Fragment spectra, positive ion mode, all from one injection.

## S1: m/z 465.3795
abundant [>40%]	89.060; 133.086
less abundant [10-40%]	85.102 [C6H13+]; 177.112; 183.212 [C13H27+]; 283.176 [C12H27O7+ (C13H26 lost)]; 465.380 [precursor]
low abundance [<10%]	87.044 [C4H7O2+]; 99.118 [C7H15+]; 113.132 [C8H17+]; 117.092 [C6H13O2+]; 134.089; 165.091 [C10H13O2+]; 178.117; 227.238 [C15H31O+]; 239.148; 271.264 [C17H35O2+ (C8H18O5 lost)]
ID: Likely formula C25H52O7 ([M+H]+, ion C25H53O7+). Likely class: Organooxygen compounds. Observed at 5.0 min.
Candidates for C25H52O7 [M+H]+, with the chance of each: CCCCCCCCCCCCCOCCOCCOCCOCCOCCOCCO (30%); CC(C)CCCCCCCCCCOCCOCCOCCOCCOCCOCCO (5%); something else (65%)

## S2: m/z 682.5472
abundant [>40%]	339.327 [C22H43O2+]
less abundant [10-40%]	133.087; 340.330; 682.544 [precursor]
low abundance [<10%]	89.061; 149.096 [C10H13O+]; 177.113; 293.137; 665.518; 666.529
ID: Likely formula C36H72O10 ([M+NH4]+, ion C36H76NO10+). Observed at 6.9 min.
Candidates for C36H72O10 [M+NH4]+, with the chance of each: CCCCCCCCCCCCCCCCCCCC(=O)OCCOCCOCCOCCOCCOCCOCCOCCO (in silico) (20%); CCCCCCCCC=CCCCCCCCCOCCOCCOCCOCCOCCOCCOCCOCCOCCO (4%); something else (76%)

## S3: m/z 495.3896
abundant [>40%]	89.060 [C4H9O2+]; 133.086 [C6H13O3+]
less abundant [10-40%]	169.198; 177.114 [C8H17O4+]
low abundance [<10%]	85.102 [C6H13+]; 87.045 [C4H7O2+]; 97.103; 99.117 [C7H15+]; 111.118 [C8H15+]; 117.091 [C6H13O2+]; 144.078; 166.094; 188.102; 257.248 [C16H33O2+]; 301.275 [C18H37O3+ (C8H18O5 lost)]; 327.204 [C14H31O8+ (C12H24 lost)]; 377.215; 435.271; 493.304; 495.395 [precursor]
ID: The ion is C26H55O8+. Likely class: Organooxygen compounds. Observed at 4.6 min.

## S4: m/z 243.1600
abundant [>40%]	81.070 [C6H9+ (C7H14O4 lost)]; 123.118 [C9H15+ (C4H8O4 lost)]
less abundant [10-40%]	95.087 [C7H11+ (C6H12O4 lost)]
low abundance [<10%]	82.074; 96.090; 115.063; 124.118; 163.142; 184.140
ID: Likely formula C13H22O4 ([M+H]+, ion C13H23O4+). Observed at 3.3 min.

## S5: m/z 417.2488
abundant [>40%]	177.164 [C13H21+]
less abundant [10-40%]	79.054 [C6H7+]; 93.071 [C7H9+]; 95.086 [C7H11+]; 107.086 [C8H11+]; 119.088; 121.103; 135.118 [C10H15+]; 195.174; 235.206 [C16H27O+ (C5H10O7 lost)]; 237.183; 297.204
low abundance [<10%]	83.086 [C6H11+]; 120.091; 123.078; 133.086 [C6H13O3+]; 137.131; 149.133 [C11H17+]; 178.173; 217.198; 238.192; 357.233
ID: Likely formula C21H36O8 ([M+H]+, ion C21H37O8+). Observed at 3.8 min.

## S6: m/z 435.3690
abundant [>40%]	89.060; 133.086; 239.150 [C10H23O6+ (C14H28 lost)]
less abundant [10-40%]	85.102 [C6H13+]; 177.114; 435.367 [precursor]
low abundance [<10%]	90.063; 97.102 [C7H13+]; 98.985; 107.070; 113.135; 127.149 [C9H19+]; 141.161; 151.095; 197.226
ID: Level 3: related to the [M+H]+ ion of Laureth-5, CCCCCCCCCCCCOCCOCCOCCOCCOCCO, with +C2H4 (+28.0313 Da). (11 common, 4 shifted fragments) That gives C24H50O6 ([M+H]+). Reads as C2H4 more (chain two carbons longer, or two methyls). The scaffold is a hypothesis. Observed at 5.5 min.

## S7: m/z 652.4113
abundant [>40%]	89.061; 133.087 [C6H13O3+]; 177.113 [C8H17O4+]; 635.388 [C28H59O15+ (NH3 lost)]; 652.416 [precursor]
less abundant [10-40%]	131.071 [C6H11O3+]; 484.517; 529.315; 592.369; 636.385 [C27H58NO15+ (CH4 lost)]
low abundance [<10%]	113.062; 149.070; 221.138; 239.149; 282.904; 283.176 [C12H27O7+]; 354.269; 397.241; 518.788; 556.633; 569.346; 591.375
ID: The ion is C28H62NO15+. Likely class: Organooxygen compounds. Observed at 2.1 min.

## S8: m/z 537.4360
abundant [>40%]	89.060; 133.087; 177.114
less abundant [10-40%]	85.102 [C6H13+]; 87.044 [C4H7O2+]; 90.062; 283.176 [C12H27O7+]; 283.264 [C18H35O2+]; 299.297 [C19H39O2+]; 327.203 [C14H31O8+]; 537.434 [precursor]
low abundance [<10%]	83.088; 97.102 [C7H13+]; 99.118 [C7H15+]; 107.072; 117.091 [C6H13O2+]; 127.148 [C9H19+]; 141.167; 211.244 [C15H31+]; 215.131; 493.416; 535.328
ID: Likely formula C29H60O8 ([M+H]+, ion C29H61O8+). Likely class: Organooxygen compounds. Observed at 5.7 min.
Candidates for C29H60O8 [M+H]+, with the chance of each: CCCCCCCCCCCCCCCOCCOCCOCCOCCOCCOCCOCCO (37%); CC(C)CCCC(C)CCCC(C)CCOCCOCCOCCOCCOCCOCCOCCO (3%); something else (60%)

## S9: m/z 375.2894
abundant [>40%]	357.279 [C24H37O2+ (H2O lost)]
less abundant [10-40%]	81.070 [C6H9+]; 105.072; 121.101 [C9H13+]; 175.149 [C13H19+]; 358.284
low abundance [<10%]	93.071 [C7H9+]; 95.085 [C7H11+]; 109.106; 131.087 [C10H11+]; 145.104; 147.117 [C11H15+]; 159.120; 189.167; 193.127; 201.162; 229.163; 243.212 [C18H27+ (C6H12O3 lost)]; 247.170 [C16H23O2+ (C8H16O lost)]; 261.186 [C17H25O2+ (C7H14O lost)]; 321.261; 339.270 [C24H35O+ (2 H2O lost)]
ID: The ion is C24H39O3+. Likely class: Steroids and steroid derivatives. Observed at 3.7 min.

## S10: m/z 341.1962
abundant [>40%]	153.092 [C9H13O2+ (C9H16O4 lost)]
less abundant [10-40%]	81.071 [C6H9+]; 135.079; 171.103 [C9H15O3+ (C9H14O3 lost)]
low abundance [<10%]	107.088; 191.065; 236.127
ID: The ion is C18H29O6+. Another ion of the same compound would help confirm this. Observed at 1.9 min.

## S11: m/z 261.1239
abundant [>40%]	173.107 [C11H13N2+ (C3H4O3 lost)]; 215.118 [C13H15N2O+ (CH2O2 lost)]; 261.125 [precursor]
less abundant [10-40%]	171.092 [C11H11N2+ (C3H6O3 lost)]; 172.099; 185.108 [C12H13N2+ (C2H4O3 lost)]
low abundance [<10%]	130.064; 147.094; 157.076 [C10H9N2+ (C4H8O3 lost)]; 158.083; 159.089; 181.077 [C12H9N2+ (C2H8O3 lost)]; 182.085; 186.116 [C12H14N2+•]; 187.125 [C12H15N2+ (C2H2O3 lost)]; 188.124; 197.106; 216.120
ID: Likely formula C14H16N2O3 ([M+H]+, ion C14H17N2O3+). Likely class: Benzimidazoles. Observed at 2.6 min.
Candidates for C14H16N2O3 [M+H]+, with the chance of each: Cc1cc2nc(C3CCC(C(=O)O)O3)[nH]c2cc1C (13%); Cc1cc(C)c2nc(C3CCC(C(=O)O)O3)[nH]c2c1 (4%); something else (83%)

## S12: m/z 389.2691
abundant [>40%]	325.253 [C23H33O+ (CH2O2 + H2O lost)]; 371.258 [C24H35O3+ (H2O lost)]
less abundant [10-40%]	147.118 [C11H15+]; 326.257; 353.247; 372.262
low abundance [<10%]	119.086 [C9H11+]; 145.101 [C11H13+]; 159.118 [C12H15+]; 199.149 [C15H19+ (C9H18O4 lost)]; 213.165 [C16H21+ (C8H16O4 lost)]; 307.242; 335.237; 354.252
ID: The ion is C24H37O4+. Likely class: Steroids and steroid derivatives. Observed at 3.6 min.

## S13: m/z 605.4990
abundant [>40%]	367.358 [C24H47O2+]
less abundant [10-40%]	98.985; 368.361
low abundance [<10%]	89.061; 116.991
ID: Likely formula C34H68O8 ([M+H]+, ion C34H69O8+). Likely class: Fatty Acyls. Observed at 7.8 min.
Candidates for C34H68O8 [M+H]+, with the chance of each: CCCCCCCCCCCCCCCCCCCCCC(=O)OCCOCCOCCOCCOCCOCCO (in silico) (20%); something else (80%)

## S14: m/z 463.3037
abundant [>40%]	463.303 [precursor]
less abundant [10-40%]	89.060
low abundance [<10%]	85.103; 98.035; 99.121; 124.084; 127.037 [C4H8NaO3+]; 133.087; 144.080; 146.095; 155.099; 156.079; 166.090; 177.112; 188.104; 199.095 [C8H16NaO4+]; 205.198; 221.139; 289.165 [C14H25O6+ (C11H19Na lost)]; 333.195; 337.164 [C16H26NaO6+ (C9H18 lost)]; 377.208
ID: Likely formula C25H44O6 ([M+Na]+, ion C25H44NaO6+). Likely class: Benzene and substituted derivatives. Another ion of the same compound would help confirm this. Observed at 4.6 min.

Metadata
Source: Homo sapiens
Mass spectrometer: maXis
Material: feces (swab extract)
Extract: 90% ethanol
Study: AMG 500 09202016
Repository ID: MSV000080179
